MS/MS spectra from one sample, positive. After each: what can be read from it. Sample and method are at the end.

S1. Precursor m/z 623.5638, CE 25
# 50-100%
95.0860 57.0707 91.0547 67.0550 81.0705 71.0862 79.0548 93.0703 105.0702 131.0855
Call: Best ion formula, uncertain: C39H75O5+. Confidence 0.56.
Peak assignments: 131.0855 C10H11+; 105.0702 C8H9+; 95.0860 C7H11+; 93.0703 C7H9+; 91.0547 C7H7+; 81.0705 C6H9+; 79.0548 C6H7+; 71.0862 C5H11+; 67.0550 C5H7+; 57.0707 C4H9+

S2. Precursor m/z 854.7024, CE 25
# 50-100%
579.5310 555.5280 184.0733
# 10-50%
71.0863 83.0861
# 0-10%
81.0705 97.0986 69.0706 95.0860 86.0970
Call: Lipid: PC O-42:3 (C50H96NO7P, [M+H]+).
Peak assignments: 95.0860 C7H11+; 86.0970 C5H12N+; 83.0861 C6H11+; 81.0705 C6H9+; 71.0863 C5H11+; 69.0706 C5H9+

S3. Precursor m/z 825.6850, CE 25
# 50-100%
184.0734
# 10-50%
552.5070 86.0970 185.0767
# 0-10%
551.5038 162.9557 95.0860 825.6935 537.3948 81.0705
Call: Precursor ion composition C48H94N2O6P+; no structure assigned.
Peak assignments: 825.6935 C48H94N2O6P+ (precursor); 162.9557 C2N2O5P+; 95.0860 C7H11+; 86.0970 C5H12N+; 81.0705 C6H9+

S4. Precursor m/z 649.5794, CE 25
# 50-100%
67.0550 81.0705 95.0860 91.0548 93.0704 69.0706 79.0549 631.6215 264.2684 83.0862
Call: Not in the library, but it fragments like DG 36:2 offset by +28.0313 = +C2H4. (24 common, 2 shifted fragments) That gives C41H76O5 ([M+H]+). Treat the relationship as a lead only.
Peak assignments: 95.0860 C7H11+; 93.0704 C7H9+; 91.0548 C7H7+; 83.0862 C6H11+; 81.0705 C6H9+; 79.0549 C6H7+; 69.0706 C5H9+; 67.0550 C5H7+

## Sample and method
Organism: Mus musculus
Acquired on: Thermo Q Exactive Plus Orbitrap
Study design: Mice were orally gavaged weekly for 12 weeks with 50 nm nanoplastic or 500 nm microplastic polystyrene particles, or PBS as control. Liver lipidomics was used to assess changes in hepatic lipid metabolism after particle ingestion.
Time: 12 weeks
Treatment: 500 nm polystyrene microplastic
Material: liver
Dose: 100 mg/kg body weight weekly
This injection: chromatography: None (Direct infusion)
Project: Investigation of Hepatic Lipid Alterations Following and Nanoplastic-Ingestion
Accession: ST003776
